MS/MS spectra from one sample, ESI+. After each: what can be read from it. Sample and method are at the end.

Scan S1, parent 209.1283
55.0547/4092 = C4H7+
70.0653/594 = C4H8N+
83.0492/1646 = C5H7O+
84.0807/596 = C5H10N+
87.0439/2368 = C4H7O2+
101.0596/8999 = C5H9O2+
108.0806/395 = C7H10N+
109.0759/6494 = C6H9N2+
110.0599/4758 = C6H8NO+ (loss of C5H9NO)
121.0649/450 = C8H9O+ (loss of C3H8N2O)
123.0914/2507 = C7H11N2+ (loss of C4H6O2)
162.0909/564 = C10H12NO+ (loss of CH5NO)
163.0379/421
164.0706/701 = C9H10NO2+ (loss of C2H7N)
181.0977/428 = C9H13N2O2+ (loss of C2H4)
186.9665/396
192.0643/457
209.1279/10000 = C11H17N2O2+ precursor
Result: Tentative composition C11H17N2O2+. Confidence 0.84. Retention 0.4 min.

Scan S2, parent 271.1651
58.0655/267 = C3H8N+
84.0806/183 = C5H10N+
94.0649/330 = C6H8N+
98.0964/288 = C6H12N+
123.8385/181
136.0754/384 = C8H10NO+
144.1019/297 = C7H14NO2+
154.0866/299 = C8H12NO2+
225.1595/1118 = C12H21N2O2+ (loss of CH2O2)
271.1646/10000 = C13H23N2O4+ precursor
Result: Tentative composition C13H23N2O4+. Confidence 0.73. Retention 2.2 min.

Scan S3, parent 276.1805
72.9606/438
138.0542/610 = C7H8NO2+
198.1487/1069 = C11H20NO2+ (loss of C2H6O3)
216.1597/10000 = C11H22NO3+ (loss of C2H4O2)
232.2491/511
269.2971/486
276.1815/4619 = C13H26NO5+ precursor
Result: C13H26NO5+; most likely C13H25NO5 as [M+H]+. No structure assigned. Confidence 0.94. Retention 2.2 min.

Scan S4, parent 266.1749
66.0779/157
70.0836/156
166.1225/253 = C10H16NO+
204.1379/1764 = C13H18NO+ (loss of C2H6O2)
222.1486/214 = C13H20NO2+ (loss of C2H4O)
266.1747/10000 = C15H24NO3+ precursor
Result: The ion is C15H24NO3+. Confidence 0.99. Retention 2.3 min.
Possible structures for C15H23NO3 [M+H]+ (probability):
O=C1CCCC2CC3(CCC24CCCN14)OCCO3: 12%
none of these: 88%

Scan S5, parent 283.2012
54.9381/562
57.0288/520
60.8892/638
82.0652/7759 = C5H8N+
84.0808/10000 = C5H10N+
130.0862/1755 = C6H12NO2+
219.1855/1338 = C14H23N2+ (loss of CH2O2 + H2O)
237.1954/5444 = C14H25N2O+ (loss of CH2O2)
283.2016/3848 = C15H27N2O3+ precursor
Result: The ion is C15H27N2O3+. Likely class: Carboxylic acids and derivatives. Confidence 0.96. Retention 2.6 min.

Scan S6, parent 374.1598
58.0474/619
86.0962/684 = C5H12N+
100.0756/793 = C5H10NO+
101.0596/1589 = C5H9O2+
107.0490/10000 = C7H7O+
118.0862/3425 = C5H12NO2+
118.9006/586
130.0860/818 = C6H12NO2+
137.0227/703 = C7H5O3+
147.0435/927 = C9H7O2+
236.1283/1040 = C13H18NO3+
247.3027/622
250.1076/1013 = C13H16NO4+
267.1101/1432 = C13H17NO5+•
295.3551/651
352.3033/749
374.1576/5156 = C20H24NO6+ precursor
Result: Tentative composition C20H24NO6+. Confidence 0.68. Retention 2.7 min.
Possible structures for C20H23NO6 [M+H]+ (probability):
O=C(O)CCCCNC(Cc1ccc(O)cc1)C(=O)c1ccc(O)cc1O (in silico): 12%
none of these: 88%

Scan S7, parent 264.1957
54.0075/476
55.0547/1172 = C4H7+
61.0624/533
101.0593/1278 = C5H9O2+
164.1435/5996 = C11H18N+
204.8967/567
231.2658/624
247.0753/1165
264.1958/10000 = C16H26NO2+ precursor
Result: The ion is C16H26NO2+. Confidence 0.99. Retention 3.2 min.

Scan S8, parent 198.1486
53.0273/294
72.9719/352
74.0967/3184 = C4H12N+
91.0542/884 = C7H7+
99.0809/427 = C6H11O+ (loss of C5H9NO)
100.0756/583 = C5H10NO+ (loss of C6H10O)
115.9639/1644
152.1435/934 = C10H18N+ (loss of CH2O2)
174.9848/646
180.1378/5122 = C11H18NO+ (loss of H2O)
198.1486/10000 = C11H20NO2+ precursor
Result: The ion is C11H20NO2+. Confidence 0.99. Retention 3.4 min.

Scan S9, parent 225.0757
91.0543/238 = C7H7+
93.0696/173 = C7H9+
105.0335/443 = C7H5O+
105.0697/426 = C8H9+
113.0231/428 = C5H5O3+
119.0487/159 = C8H7O+
126.0551/224
131.0491/532 = C9H7O+ (loss of C2H6O4)
135.0802/623 = C9H11O+ (loss of C2H2O4)
147.0438/677 = C9H7O2+ (loss of C2H6O3)
151.0748/147 = C9H11O2+ (loss of C2H2O3)
163.0754/1782 = C10H11O2+ (loss of CH2O3)
175.0389/630 = C10H7O3+ (loss of CH6O2)
177.0542/436 = C10H9O3+ (loss of CH4O2)
179.0701/597 = C10H11O3+ (loss of CH2O2)
193.0481/140
207.0651/3071 = C11H11O4+ (loss of H2O)
225.0755/10000 = C11H13O5+ precursor
Result: C11H13O5+; most likely C11H12O5 as [M+H]+. No structure assigned. Confidence 0.98. Retention 3.4 min.
Possible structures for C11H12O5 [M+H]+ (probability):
Multiforisin A, CC=Cc1oc(=O)c(CO)c(OC)c1C=O: 27%
Erinaceolactone F, COc1cc2c(c(O)c1CCO)COC2=O: 13%
none of these: 60%

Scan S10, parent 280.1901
52.9590/358
67.8840/380
156.0204/477
207.2345/494
229.0239/477
234.1847/759 = C15H24NO+ (loss of CH2O2)
262.1799/3896 = C16H24NO2+ (loss of H2O)
280.1898/10000 = C16H26NO3+ precursor
Result: The ion is C16H26NO3+. Confidence 0.98. Retention 3.5 min.
Possible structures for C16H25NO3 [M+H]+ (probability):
CC(C)C1C2C(=O)OC1C1(O)N(C)CC3CCC2C31C: 10%
Serratezomine A, CC1CC2OC(=O)CC(C1O)C21CCCN2CCCC21: 4%
none of these: 86%

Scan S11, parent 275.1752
70.0142/311
83.0859/459 = C6H11+
91.0542/467 = C7H7+
93.0697/363
105.0699/726 = C8H9+
108.0809/420 = C7H10N+
126.0911/566 = C7H12NO+
133.1005/465 = C10H13+
150.0912/10000 = C9H12NO+
159.1163/438 = C12H15+
233.1643/597 = C14H21N2O+ (loss of C2H2O)
257.1919/318
275.1754/1068 = C16H23N2O2+ precursor
Result: Tentative composition C16H23N2O2+. Confidence 0.73. Retention 3.7 min.

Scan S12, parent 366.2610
90.9767/155
120.8495/188
216.7888/176
348.2511/977 = C19H35NNaO3+ (loss of H2O)
366.2615/10000 = C19H37NNaO4+ precursor
Result: The ion is C19H37NNaO4+. Confidence 0.91. Retention 3.9 min.

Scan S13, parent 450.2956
57.0309/373
81.9511/537
83.0607/671 = C4H7N2+
110.0711/7031 = C5H8N3+
143.8343/498
156.0766/2277 = C6H10N3O2+
404.2904/2379 = C23H38N3O3+ (loss of CH2O2)
450.2961/10000 = C24H40N3O5+ precursor
Result: C24H40N3O5+; most likely C24H39N3O5 as [M+H]+. No structure assigned. Likely class: Carboxylic acids and derivatives. Confidence 0.75. Retention 3.9 min.

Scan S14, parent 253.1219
99.0241/361
107.0490/10000 = C7H7O+
133.0645/1931 = C9H9O+
143.0861/436 = C11H11+
145.0653/709 = C10H9O+
159.1176/634
253.1235/645 = C17H17O2+ precursor
Result: The ion is C17H17O2+. Confidence 1.00. Retention 4.3 min.
Possible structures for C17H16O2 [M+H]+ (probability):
2,2'-spirobi[1,3-dihydroindene]-5,5'-diol, Oc1ccc2c(c1)CC1(C2)Cc2ccc(O)cc2C1: 5%
1,5-bis(4-hydroxyphenyl)-1,4-pentadiene, Oc1ccc(C=CCC=Cc2ccc(O)cc2)cc1: 4%
Oc1ccc(CC2CC=Cc3cc(O)ccc32)cc1: 3%
none of these: 88%

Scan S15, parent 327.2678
81.0701/937 = C6H9+
93.0699/934 = C7H9+
95.0855/1299 = C7H11+
109.1009/1281 = C8H13+
121.1010/973 = C9H13+
133.1012/1282 = C10H13+
135.1167/1848 = C10H15+
145.1010/1133 = C11H13+
147.1170/2258 = C11H15+
149.1322/1301 = C11H17+
159.1166/1615 = C12H15+
161.1320/1913 = C12H17+
173.1323/1416 = C13H17+
185.1324/940 = C14H17+
199.1480/1376 = C15H19+
213.1642/1776 = C16H21+
309.2569/6528 = C23H33+ (loss of H2O)
327.2675/10000 = C23H35O+ precursor
Result: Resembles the [M+H-2H2O]+ spectrum of Lithocholic acid (CC(CCC(=O)O)C1CCC2C3CCC4CC(O)CCC4(C)C3CCC12C, m/z 341.2839); the precursor differs by -CH2. (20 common, 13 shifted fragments) Ion formula C23H35O+. The formula is firmer than the structure. Retention 4.5 min.

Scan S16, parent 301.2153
81.0698/785 = C6H9+
91.0543/626 = C7H7+
93.0699/737 = C7H9+
95.0856/925 = C7H11+
107.0857/1541 = C8H11+
109.1010/486 = C8H13+
119.0852/807 = C9H11+
121.1011/1458 = C9H13+
131.0853/608 = C10H11+
133.1008/459 = C10H13+
145.1006/674 = C11H13+
147.1165/677 = C11H15+
159.1171/1595 = C12H15+
187.1476/917 = C14H19+
199.8435/438
265.1943/560 = C20H25+ (loss of 2 H2O)
277.7851/464
301.2151/10000 = C20H29O2+ precursor
Result: The ion is C20H29O2+. Confidence 0.96. Retention 5.2 min.
Possible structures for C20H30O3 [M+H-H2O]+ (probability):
CC12CC(=O)C(=O)CC1CCC1C2CCC2(C)C1CCC2(C)O: 7%
none of these: 93%

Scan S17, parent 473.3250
107.0853/2444 = C8H11+
109.1011/2727 = C8H13+
119.0856/3120 = C9H11+
135.1163/2690 = C10H15+
145.1010/3062 = C11H13+
149.0960/10000 = C10H13O+
149.1321/2455 = C11H17+
161.1323/3679 = C12H17+
173.1323/3225 = C13H17+
175.1479/2478 = C13H19+
185.1324/4800 = C14H17+
187.1476/4031 = C14H19+
191.1425/2598 = C13H19O+
199.1479/3860 = C15H19+
201.1631/2520 = C15H21+
217.1587/2477 = C15H21O+
409.3083/3394 = C28H41O2+ (loss of CH2O2 + H2O)
427.3205/2898
Result: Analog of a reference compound (C=C(C)C1CCC2(C(=O)O)CCC3(C)C(CCC4C5(C)CCC(=O)C(C)(C)C5C(O)CC43C)C12); mass difference +1.9793, +O -CH2. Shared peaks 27, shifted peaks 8. Formula C29H44O5, [M+H]+. The scaffold is a hypothesis. Retention 5.2 min.

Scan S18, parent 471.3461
95.0855/589 = C7H11+
107.0850/361 = C8H11+
119.0855/482
135.1168/695 = C10H15+
138.8940/296
175.1480/1699 = C13H19+
178.0333/275
189.1630/3738 = C14H21+
207.1740/337
217.1580/1384 = C15H21O+
235.1694/651 = C15H23O2+
271.2050/488 = C19H27O+
383.1297/287
425.3398/1619 = C29H45O2+ (loss of CH2O2)
468.1761/316
471.3465/10000 = C30H47O4+ precursor
Result: C30H46O4, [M+H]+: enoxolone or an isomer (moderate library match). CC1(C(=O)O)CCC2(C)CCC3(C)C(=CC(=O)C4C5(C)CCC(O)C(C)(C)C5CCC43C)C2C1 The spectrum does not separate it from CC1(C(=O)O)CCC2(C)CCC3(C)C(=C2C1)CC(=O)C1C2(C)CCC(O)C(C)(C)C2CCC13C. Class: Lipids and lipid-like molecules > Prenol lipids. Retention 6.4 min.

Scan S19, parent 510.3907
60.0812/382 = C3H10N+
86.0964/1338 = C5H12N+
104.1069/10000 = C5H14NO+
124.9996/688 = C2H6O4P+
165.1705/339
184.0730/1454 = C5H15NO4P+
331.9330/361
497.7763/302
510.3897/439 = C26H57NO6P+ precursor
Result: Lipid LPC O-18:0 (C26H56NO6P, [M+H]+), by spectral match. The spectrum gives chain length, not branching or attachment site. (ether lysophosphatidylcholine). Retention 7.1 min.

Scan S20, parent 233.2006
62.8876/180
72.0812/258 = C4H10N+
87.9767/317
96.9204/224
104.0081/371
104.1220/206
134.0960/242 = C9H12N+ (loss of C6H13N)
148.0848/952
148.1116/551 = C10H14N+ (loss of C5H11N)
162.1278/2026 = C11H16N+ (loss of C4H9N)
174.1270/546 = C12H16N+ (loss of C3H9N)
176.1433/983 = C12H18N+ (loss of C3H7N)
190.1588/3535 = C13H20N+ (loss of C2H5N)
216.1754/434
233.2009/10000 = C15H25N2+ precursor
Result: C15H25N2+; most likely C15H24N2 as [M+H]+. No structure assigned. Confidence 0.85. Retention 11.8 min.

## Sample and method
Organism: Rattus
MS platform: Q Exactive
Preparation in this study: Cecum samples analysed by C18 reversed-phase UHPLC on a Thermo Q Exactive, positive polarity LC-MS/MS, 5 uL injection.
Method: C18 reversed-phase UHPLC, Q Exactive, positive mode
Material: cecum
Study: SEED - Rat Cecum
Repository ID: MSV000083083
